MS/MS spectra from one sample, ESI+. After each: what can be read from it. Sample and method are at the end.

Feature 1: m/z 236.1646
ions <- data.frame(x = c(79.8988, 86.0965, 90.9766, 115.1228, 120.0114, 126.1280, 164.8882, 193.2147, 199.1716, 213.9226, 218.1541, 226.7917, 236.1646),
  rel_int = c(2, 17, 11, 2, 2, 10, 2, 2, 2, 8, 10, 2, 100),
  ann = c(NA, "C5H12N+", NA, NA, NA, "C8H16N+", NA, NA, NA, NA, "C14H20NO+ (H2O lost)", NA, "C14H22NO2+ (precursor)"))
Interpretation: The ion is C14H22NO2+. Observed at 126 s.

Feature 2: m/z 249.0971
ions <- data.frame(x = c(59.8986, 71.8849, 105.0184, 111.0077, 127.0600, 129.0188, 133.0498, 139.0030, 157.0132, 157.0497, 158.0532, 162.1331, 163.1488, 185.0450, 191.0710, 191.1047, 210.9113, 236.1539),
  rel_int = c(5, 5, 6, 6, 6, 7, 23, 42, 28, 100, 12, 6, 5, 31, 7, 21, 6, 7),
  ann = c(NA, NA, "C3H5O4+", "C5H3O3+", NA, "C5H5O4+", "C5H9O4+", NA, NA, "C7H9O4+ (C3H8O3 lost)", NA, NA, NA, "C8H9O5+ (C2H8O2 lost)", NA, NA, NA, NA))
Interpretation: Likely formula C10H16O7 ([M+H]+, ion C10H17O7+). Class: Carboxylic acids and derivatives. Observed at 158 s.
Candidates for C10H16O7 [M+H]+, with the chance of each: 5-ethoxy-3-ethoxycarbonyl-3-hydroxy-5-oxopentanoic acid, CCOC(=O)CC(O)(CC(=O)O)C(=O)OCC: 0.30; CCOC(=O)CC(O)(CC(=O)OCC)C(=O)O: 0.29; 2-ethoxy-2-(2-ethoxy-2-oxoethyl)butanedioic acid, CCOC(=O)CC(CC(=O)O)(OCC)C(=O)O: 0.05; not listed: 0.36

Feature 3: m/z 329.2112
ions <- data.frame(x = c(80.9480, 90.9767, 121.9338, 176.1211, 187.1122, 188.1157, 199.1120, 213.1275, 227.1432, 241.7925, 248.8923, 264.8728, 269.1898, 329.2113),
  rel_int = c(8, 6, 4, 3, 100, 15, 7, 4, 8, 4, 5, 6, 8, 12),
  ann = c(NA, NA, NA, NA, "C13H15O+", NA, "C14H15O+", "C15H17O+", "C16H19O+", NA, NA, NA, "C19H25O+ (C2H4O2 lost)", "C21H29O3+ (precursor)"))
Interpretation: Likely formula C21H28O3 ([M+H]+, ion C21H29O3+). Observed at 360 s.
Candidates for C21H28O3 [M+H]+, with the chance of each: methyl 7-oxodehydroabietate, COC(=O)C1(C)CCCC2(C)c3ccc(C(C)C)cc3C(=O)CC12: 0.49; COC(=O)C1(C)CCCC2(C)c3cc(O)c(C(C)C)cc3C=CC12: 0.14; C=C(C)c1cc(O)cc2c1CCC1C(C)(C(=O)OC)CCCC21C: 0.06; not listed: 0.31

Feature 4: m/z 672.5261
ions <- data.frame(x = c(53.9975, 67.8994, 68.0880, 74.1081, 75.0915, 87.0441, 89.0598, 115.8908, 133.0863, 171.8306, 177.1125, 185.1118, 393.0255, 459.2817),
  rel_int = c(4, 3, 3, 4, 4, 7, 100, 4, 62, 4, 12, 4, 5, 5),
  ann = c(NA, NA, NA, NA, NA, "C4H7O2+", "C4H9O2+", NA, "C6H13O3+", NA, "C8H17O4+", NA, NA, "C20H43O11+"))
Interpretation: Likely formula C34H70O11 ([M+NH4]+, ion C34H74NO11+). Observed at 387 s.
Candidates for C34H70O11 [M+NH4]+, with the chance of each: CCCCCCCCCCCCCCOCCOCCOCCOCCOCCOCCOCCOCCOCCOCCO: 0.28; CCCCCCCCCCCCC(C)OCCOCCOCCOCCOCCOCCOCCOCCOCCOCCO (in silico): 0.05; not listed: 0.67

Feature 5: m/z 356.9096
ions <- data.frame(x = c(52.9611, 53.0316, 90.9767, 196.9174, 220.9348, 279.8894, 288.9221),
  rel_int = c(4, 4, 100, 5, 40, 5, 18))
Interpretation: Unknown. Observed at 281 s.

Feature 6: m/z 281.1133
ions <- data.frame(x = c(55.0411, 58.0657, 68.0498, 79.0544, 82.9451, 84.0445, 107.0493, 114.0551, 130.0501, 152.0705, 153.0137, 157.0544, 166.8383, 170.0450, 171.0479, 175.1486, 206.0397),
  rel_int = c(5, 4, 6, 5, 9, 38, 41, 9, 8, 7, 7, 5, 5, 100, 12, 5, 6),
  ann = c(NA, "C3H8N+", "C4H6N+", "C6H7+", NA, "C4H6NO+", "C7H7O+", "C5H8NO2+", "C5H8NO3+", "C8H10NO2+", NA, NA, NA, "C7H8NO4+", NA, NA, NA))
Interpretation: Likely formula C13H16N2O5 ([M+H]+, ion C13H17N2O5+). Observed at 145 s.
Candidates for C13H16N2O5 [M+H]+, with the chance of each: 5-amino-5-oxo-2-[(2-phenoxyacetyl)amino]pentanoic acid, NC(=O)CCC(NC(=O)COc1ccccc1)C(=O)O (in silico): 0.22; not listed: 0.78
